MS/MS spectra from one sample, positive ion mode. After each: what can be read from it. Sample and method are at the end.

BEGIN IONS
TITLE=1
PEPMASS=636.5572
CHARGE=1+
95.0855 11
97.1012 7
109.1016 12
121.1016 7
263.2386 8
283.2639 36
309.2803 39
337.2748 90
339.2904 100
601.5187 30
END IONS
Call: Level 3: DG 18:1_18:2 | C39H70O5 | [M+NH4]+. Elutes at 22.4 min.
Assigned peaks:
  95.0855 C7H11+
  97.1012 C7H13+
  109.1016 C8H13+
  121.1016 C9H13+
  263.2386 C18H31O+
  283.2639 C18H35O2+
  309.2803 C20H37O2+
  337.2748 C21H37O3+
  339.2904 C21H39O3+
  601.5187 C39H69O4+ loss of H2O + NH3

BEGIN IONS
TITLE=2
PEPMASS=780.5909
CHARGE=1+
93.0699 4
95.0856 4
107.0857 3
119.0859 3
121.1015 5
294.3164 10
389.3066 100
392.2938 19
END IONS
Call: Composition C45H83NO7P+; not identified further. Likely class: Glycerophospholipids. Estimated probability 1.00. Elutes at 22.7 min.
Assigned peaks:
  95.0856 C7H11+
  121.1015 C9H13+
  294.3164 C20H40N+
  389.3066 C25H41O3+

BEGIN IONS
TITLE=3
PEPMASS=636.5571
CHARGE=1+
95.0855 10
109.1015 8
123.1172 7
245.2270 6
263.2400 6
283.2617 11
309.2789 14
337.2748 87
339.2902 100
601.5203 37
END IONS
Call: Fragments are those of a diacylglycerol. Mass fits DG 18:1_18:2, C39H70O5, as [M+NH4]+. Elutes at 22.6 min.
Assigned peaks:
  95.0855 C7H11+
  109.1015 C8H13+
  123.1172 C9H15+
  245.2270 C18H29+
  309.2789 C20H37O2+
  337.2748 C21H37O3+
  339.2902 C21H39O3+
  601.5203 C39H69O4+ loss of H2O + NH3

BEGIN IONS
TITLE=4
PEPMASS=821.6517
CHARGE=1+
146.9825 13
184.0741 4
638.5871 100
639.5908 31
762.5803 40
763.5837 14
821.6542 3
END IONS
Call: Likely formula C46H91N2O6P ([M+Na]+, ion C46H91N2NaO6P+). Likely class: Sphingolipids. Estimated probability 0.99. Elutes at 22.6 min.
Assigned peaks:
  146.9825 C2H5NaO4P+
  762.5803 C43H82NNaO6P+ loss of C3H9N
  821.6542 precursor

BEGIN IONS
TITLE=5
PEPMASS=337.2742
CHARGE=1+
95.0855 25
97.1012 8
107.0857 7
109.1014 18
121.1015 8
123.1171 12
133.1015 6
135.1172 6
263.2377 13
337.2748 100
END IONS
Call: Composition C21H37O3+; not identified further. Estimated probability 1.00. Elutes at 22.5 min.
Assigned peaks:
  95.0855 C7H11+
  97.1012 C7H13+
  107.0857 C8H11+
  109.1014 C8H13+
  121.1015 C9H13+
  123.1171 C9H15+
  133.1015 C10H13+
  135.1172 C10H15+
  263.2377 C18H31O+ loss of C3H6O2
  337.2748 precursor

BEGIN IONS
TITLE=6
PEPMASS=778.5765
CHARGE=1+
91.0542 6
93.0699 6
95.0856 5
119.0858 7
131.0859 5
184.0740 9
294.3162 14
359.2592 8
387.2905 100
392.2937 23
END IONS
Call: Composition C45H81NO7P+; not identified further. Estimated probability 1.00. Elutes at 22.4 min.
Assigned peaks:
  91.0542 C7H7+
  93.0699 C7H9+
  95.0856 C7H11+
  119.0858 C9H11+
  131.0859 C10H11+
  184.0740 C5H15NO4P+
  294.3162 C20H40N+
  359.2592 C23H35O3+
  387.2905 C25H39O3+

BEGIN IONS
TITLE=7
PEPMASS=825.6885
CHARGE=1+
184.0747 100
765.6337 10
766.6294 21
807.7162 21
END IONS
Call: Level 4: C48H94N2O6P+. Elutes at 22.7 min.
Assigned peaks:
  184.0747 C5H15NO4P+

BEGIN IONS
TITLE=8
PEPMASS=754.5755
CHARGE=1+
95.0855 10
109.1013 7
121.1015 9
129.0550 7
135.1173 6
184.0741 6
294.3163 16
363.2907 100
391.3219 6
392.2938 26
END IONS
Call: Composition C43H81NO7P+; not identified further. Likely class: Glycerophospholipids. Estimated probability 1.00. Elutes at 22.6 min.
Assigned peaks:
  95.0855 C7H11+
  109.1013 C8H13+
  121.1015 C9H13+
  129.0550 C6H9O3+
  135.1173 C10H15+
  184.0741 C5H15NO4P+
  294.3163 C20H40N+
  363.2907 C23H39O3+
  391.3219 C25H43O3+

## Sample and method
MS platform: LTQ Velos ETD
Study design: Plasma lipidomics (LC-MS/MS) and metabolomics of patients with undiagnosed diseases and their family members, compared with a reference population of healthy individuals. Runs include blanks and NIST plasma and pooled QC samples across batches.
Run type: pooled QC
Method: LC-MS/MS lipidomics, positive mode
Data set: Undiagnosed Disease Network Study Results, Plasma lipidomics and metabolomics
